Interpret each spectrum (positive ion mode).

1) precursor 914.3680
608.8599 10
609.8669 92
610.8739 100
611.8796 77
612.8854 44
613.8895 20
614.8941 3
Unassigned. RT = 631 s

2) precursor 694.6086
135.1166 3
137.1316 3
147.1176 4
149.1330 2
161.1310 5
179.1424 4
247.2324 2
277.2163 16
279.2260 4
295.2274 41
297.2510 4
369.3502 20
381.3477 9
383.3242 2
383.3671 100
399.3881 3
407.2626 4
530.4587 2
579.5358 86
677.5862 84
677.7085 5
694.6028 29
Composition C46H80NO3+; not identified further. Likely class: Steroids and steroid derivatives. Estimated probability 0.98. RT = 581 s.
Annotated peaks: 147.1176 C11H15+; 179.1424 C12H19O+; 277.2163 C18H29O2+; 295.2274 C18H31O3+; 369.3502 C27H45+; 383.3671 C28H47+; 579.5358 C40H69NO+•; 677.5862 C46H77O3+ (loss of NH3)

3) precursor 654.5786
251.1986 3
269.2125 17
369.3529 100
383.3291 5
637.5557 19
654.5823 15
C43H76NO3+; most likely C43H72O3 as [M+NH4]+. No structure assigned. Estimated probability 0.99. RT = 556 s.
Annotated peaks: 269.2125 C16H29O3+; 369.3529 C27H45+; 637.5557 C43H73O3+ (loss of NH3); 654.5823 C43H76NO3+ (precursor)

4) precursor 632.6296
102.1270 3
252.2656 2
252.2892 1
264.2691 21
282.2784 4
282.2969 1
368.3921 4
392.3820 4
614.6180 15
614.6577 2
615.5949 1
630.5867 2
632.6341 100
Cer 18:1;O2/24:0, C42H83NO3, [M+H-H2O]+; ceramide by its class-specific fragments. RT = 598 s.
Annotated peaks: 102.1270 C6H16N+; 264.2691 C18H34N+; 282.2784 C18H36NO+; 632.6341 C42H82NO2+ (precursor)

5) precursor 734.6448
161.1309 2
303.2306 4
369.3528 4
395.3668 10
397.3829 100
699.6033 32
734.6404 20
C49H84NO3+; most likely C49H80O3 as [M+NH4]+. No structure assigned. Likely class: Steroids and steroid derivatives. Estimated probability 0.96. RT = 575 s.
Chance of each structure for C49H80O3 [M+NH4]+: CCCCCC=CCC=CCC=CC=CC(O)CCCC(=O)OC1CCC2(C)C(=CCC3C2CCC2(C)C(C(C)CCC(CC)C(C)C)CCC32)C1 (in silico) (0.06); CCCCCC(O)C=CC=CCC=CCC=CCCCC(=O)OC1CCC2(C)C(=CCC3C2CCC2(C)C(C(C)CCC(CC)C(C)C)CCC32)C1 (in silico) (0.04); other (0.90)
Annotated peaks: 369.3528 C27H45+; 395.3668 C29H47+; 397.3829 C29H49+; 734.6404 C49H84NO3+ (precursor)

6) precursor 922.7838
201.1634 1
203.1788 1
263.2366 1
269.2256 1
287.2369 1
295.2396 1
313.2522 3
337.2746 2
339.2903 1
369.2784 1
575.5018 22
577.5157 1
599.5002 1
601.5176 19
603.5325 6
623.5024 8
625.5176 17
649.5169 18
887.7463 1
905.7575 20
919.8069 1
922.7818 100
[M+NH4]+ of TG 56:7, C59H100O6 (rule-based lipid annotation). Only the total of carbons and double bonds is known. RT = 614 s.
Annotated peaks: 287.2369 C20H31O+; 313.2522 C22H33O+; 337.2746 C21H37O3+; 339.2903 C21H39O3+; 575.5018 C37H67O4+; 601.5176 C39H69O4+; 603.5325 C39H71O4+; 623.5024 C41H67O4+; 625.5176 C41H69O4+; 649.5169 C43H69O4+; 887.7463 C59H99O5+ (loss of H2O + NH3); 905.7575 C59H101O6+ (loss of NH3); 922.7818 C59H104NO6+ (precursor)

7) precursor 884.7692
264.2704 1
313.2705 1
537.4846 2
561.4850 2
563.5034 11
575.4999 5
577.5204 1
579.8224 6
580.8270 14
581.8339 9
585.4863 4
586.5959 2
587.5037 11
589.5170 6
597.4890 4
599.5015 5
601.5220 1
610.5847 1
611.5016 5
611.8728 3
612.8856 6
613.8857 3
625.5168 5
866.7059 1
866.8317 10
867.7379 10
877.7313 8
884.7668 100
triacylglycerol; TG 53:5; C56H98O6; [M+NH4]+. Sum composition; the individual chains are not resolved. RT = 614 s.
Annotated peaks: 264.2704 C18H34N+; 563.5034 C36H67O4+; 577.5204 C37H69O4+; 585.4863 C38H65O4+; 586.5959 C40H76NO+; 587.5037 C38H67O4+; 589.5170 C38H69O4+; 597.4890 C39H65O4+; 599.5015 C39H67O4+; 601.5220 C39H69O4+; 611.5016 C40H67O4+; 625.5168 C41H69O4+; 884.7668 C56H102NO6+ (precursor)

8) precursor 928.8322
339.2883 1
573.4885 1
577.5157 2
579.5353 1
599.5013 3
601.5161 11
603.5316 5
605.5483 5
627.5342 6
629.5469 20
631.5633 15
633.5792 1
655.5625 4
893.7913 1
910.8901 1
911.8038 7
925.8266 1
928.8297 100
triacylglycerol; TG 56:4; C59H106O6; [M+NH4]+. RT = 645 s.
Annotated peaks: 579.5353 C37H71O4+; 599.5013 C39H67O4+; 605.5483 C39H73O4+; 627.5342 C41H71O4+; 633.5792 C41H77O4+; 911.8038 C59H107O6+ (loss of NH3); 928.8297 C59H110NO6+ (precursor)

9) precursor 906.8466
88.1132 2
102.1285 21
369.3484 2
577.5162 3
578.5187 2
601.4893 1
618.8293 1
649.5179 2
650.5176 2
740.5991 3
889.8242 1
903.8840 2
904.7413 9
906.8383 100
Composition C57H112NO6+; not identified further. Estimated probability 0.96. RT = 621 s.
Annotated peaks: 889.8242 C57H109O6+ (loss of NH3)

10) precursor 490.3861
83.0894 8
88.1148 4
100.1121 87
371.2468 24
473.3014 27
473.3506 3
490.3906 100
C30H52NO4+; most likely C30H51NO4 as [M+H]+. No structure assigned. Estimated probability 0.93. RT = 590 s.
Annotated peaks: 100.1121 C6H14N+; 490.3906 C30H52NO4+ (precursor)

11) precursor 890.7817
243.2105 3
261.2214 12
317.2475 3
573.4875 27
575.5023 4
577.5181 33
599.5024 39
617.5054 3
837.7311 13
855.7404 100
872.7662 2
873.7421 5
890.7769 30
C55H104NO7+; most likely C55H100O7 as [M+NH4]+. No structure assigned. Estimated probability 0.99. RT = 560 s.
Annotated peaks: 261.2214 C18H29O+; 573.4875 C37H65O4+; 577.5181 C37H69O4+; 837.7311 C55H97O5+ (loss of 2 H2O + NH3); 855.7404 C55H99O6+ (loss of H2O + NH3); 890.7769 C55H104NO7+ (precursor)

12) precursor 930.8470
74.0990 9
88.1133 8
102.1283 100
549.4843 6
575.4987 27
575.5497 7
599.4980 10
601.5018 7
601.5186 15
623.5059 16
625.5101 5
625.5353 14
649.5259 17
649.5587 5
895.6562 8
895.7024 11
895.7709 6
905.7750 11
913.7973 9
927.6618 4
Composition C59H112NO6+; not identified further. Estimated probability 1.00. RT = 614 s.
Annotated peaks: 601.5186 C39H69O4+; 649.5259 C39H71NO6+•

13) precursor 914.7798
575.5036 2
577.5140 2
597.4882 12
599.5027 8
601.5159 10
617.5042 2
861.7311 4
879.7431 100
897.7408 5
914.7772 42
C57H104NO7+; most likely C57H100O7 as [M+NH4]+. No structure assigned. Estimated probability 0.98. RT = 550 s.
Annotated peaks: 597.4882 C39H65O4+; 599.5027 C39H67O4+; 861.7311 C57H97O5+ (loss of 2 H2O + NH3); 879.7431 C57H99O6+ (loss of H2O + NH3); 914.7772 C57H104NO7+ (precursor)

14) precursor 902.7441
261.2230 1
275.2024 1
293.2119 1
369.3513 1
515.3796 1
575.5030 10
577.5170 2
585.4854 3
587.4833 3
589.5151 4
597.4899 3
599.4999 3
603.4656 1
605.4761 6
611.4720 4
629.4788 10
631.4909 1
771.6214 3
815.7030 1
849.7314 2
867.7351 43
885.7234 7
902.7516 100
Composition C55H100NO8+; not identified further. Estimated probability 0.99. RT = 550 s.
Annotated peaks: 575.5030 C37H67O4+; 577.5170 C37H69O4+; 585.4854 C38H65O4+; 597.4899 C39H65O4+; 605.4761 C37H65O6+; 629.4788 C39H65O6+; 867.7351 C55H97NO6+•; 885.7234 C55H97O8+ (loss of NH3); 902.7516 C55H100NO8+ (precursor)

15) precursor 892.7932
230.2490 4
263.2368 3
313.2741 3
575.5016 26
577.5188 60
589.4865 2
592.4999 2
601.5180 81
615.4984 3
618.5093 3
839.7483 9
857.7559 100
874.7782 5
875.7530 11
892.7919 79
C55H106NO7+; most likely C55H102O7 as [M+NH4]+. No structure assigned. Estimated probability 0.95. RT = 568 s.
Annotated peaks: 230.2490 C14H32NO+; 575.5016 C37H67O4+; 577.5188 C37H69O4+; 839.7483 C55H99O5+ (loss of 2 H2O + NH3); 857.7559 C55H101O6+ (loss of H2O + NH3); 892.7919 C55H106NO7+ (precursor)

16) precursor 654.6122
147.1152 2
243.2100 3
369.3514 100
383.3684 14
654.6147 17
[M+NH4]+ of CE 17:1, C44H76O2. Estimated probability 0.95. RT = 651 s.
Annotated peaks: 369.3514 C27H45+; 383.3684 C28H47+; 654.6147 C44H80NO2+ (precursor)

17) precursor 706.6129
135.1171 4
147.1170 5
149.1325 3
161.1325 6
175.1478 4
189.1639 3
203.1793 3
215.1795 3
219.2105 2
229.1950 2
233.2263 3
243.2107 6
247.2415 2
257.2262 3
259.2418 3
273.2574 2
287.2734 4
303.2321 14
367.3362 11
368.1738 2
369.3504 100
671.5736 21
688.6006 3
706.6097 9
Composition C47H80NO3+; not identified further. Estimated probability 1.00. RT = 554 s.
Annotated peaks: 147.1170 C11H15+; 161.1325 C12H17+; 243.2107 C18H27+; 303.2321 C20H31O2+; 367.3362 C27H43+; 369.3504 C27H45+; 671.5736 C47H75O2+ (loss of H2O + NH3); 706.6097 C47H80NO3+ (precursor)

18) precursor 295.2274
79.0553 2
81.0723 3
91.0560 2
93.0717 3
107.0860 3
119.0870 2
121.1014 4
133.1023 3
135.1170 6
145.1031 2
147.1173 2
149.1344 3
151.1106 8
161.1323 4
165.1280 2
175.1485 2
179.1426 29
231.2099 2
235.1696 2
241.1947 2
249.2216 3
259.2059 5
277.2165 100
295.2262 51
[M+H]+ of FA 18:3;O, C18H30O3; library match, given at the level the spectrum supports. RT = 569 s.
Annotated peaks: 79.0553 C6H7+; 107.0860 C8H11+; 121.1014 C9H13+; 133.1023 C10H13+; 135.1170 C10H15+; 147.1173 C11H15+; 161.1323 C12H17+; 165.1280 C11H17O+; 175.1485 C13H19+; 179.1426 C12H19O+; 231.2099 C17H27+ (loss of CH2O2 + H2O); 235.1696 C15H23O2+ (loss of C3H8O); 241.1947 C18H25+ (loss of 3 H2O); 249.2216 C17H29O+ (loss of CH2O2); 259.2059 C18H27O+ (loss of 2 H2O); 277.2165 C18H29O2+ (loss of H2O); 295.2262 C18H31O3+ (precursor)

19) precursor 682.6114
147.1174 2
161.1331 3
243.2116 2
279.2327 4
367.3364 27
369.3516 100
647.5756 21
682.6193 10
Composition C45H80NO3+; not identified further. Estimated probability 1.00. RT = 557 s.
Annotated peaks: 367.3364 C27H43+; 369.3516 C27H45+; 647.5756 C45H75O2+ (loss of H2O + NH3); 682.6193 C45H80NO3+ (precursor)

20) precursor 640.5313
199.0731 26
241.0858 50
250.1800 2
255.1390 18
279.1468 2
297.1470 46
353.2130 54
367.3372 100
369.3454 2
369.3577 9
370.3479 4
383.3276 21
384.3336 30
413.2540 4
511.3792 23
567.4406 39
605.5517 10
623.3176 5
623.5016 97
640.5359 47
C41H70NO4+; most likely C41H66O4 as [M+NH4]+. No structure assigned. Estimated probability 0.93. RT = 582 s.
Annotated peaks: 241.0858 C15H13O3+; 255.1390 C17H19O2+; 367.3372 C27H43+; 511.3792 C33H51O4+; 567.4406 C37H59O4+ (loss of C4H11N); 623.5016 C41H67O4+ (loss of NH3); 640.5359 C41H70NO4+ (precursor)

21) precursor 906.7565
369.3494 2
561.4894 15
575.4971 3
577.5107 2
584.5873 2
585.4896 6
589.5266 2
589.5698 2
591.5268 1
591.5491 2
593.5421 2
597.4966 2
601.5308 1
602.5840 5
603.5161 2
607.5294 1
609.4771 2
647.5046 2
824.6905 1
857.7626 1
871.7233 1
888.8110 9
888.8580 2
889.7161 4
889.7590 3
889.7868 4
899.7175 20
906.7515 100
Level 3: TG 55:8 | C58H96O6 | [M+NH4]+. Only the total of carbons and double bonds is known. RT = 602 s.
Annotated peaks: 561.4894 C36H65O4+; 577.5107 C36H67NO4+•; 585.4896 C38H65O4+; 589.5698 C43H73+; 591.5491 C42H71O+; 603.5161 C42H67O2+; 607.5294 C38H71O5+; 609.4771 C39H63NO4+•; 647.5046 C43H67O4+; 824.6905 C56H90NO3+ (loss of C2H10O3); 871.7233 C58H95O5+ (loss of H2O + NH3); 906.7515 C58H100NO6+ (precursor)

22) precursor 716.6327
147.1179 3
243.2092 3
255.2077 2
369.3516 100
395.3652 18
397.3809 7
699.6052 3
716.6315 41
[M+NH4]+ of CE 22:5, C49H78O2 (rule-based lipid annotation). RT = 644 s.
Annotated peaks: 369.3516 C27H45+; 716.6315 C49H82NO2+ (precursor)

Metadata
Organism or sample type: Rattus norvegicus
Material: plasma
Time: 52 weeks of diet
Genotype: low capacity runner
Treatment: caloric restriction 40%
Feeding state: Fast
Method: reversed phase LC-QTOF
Dataset: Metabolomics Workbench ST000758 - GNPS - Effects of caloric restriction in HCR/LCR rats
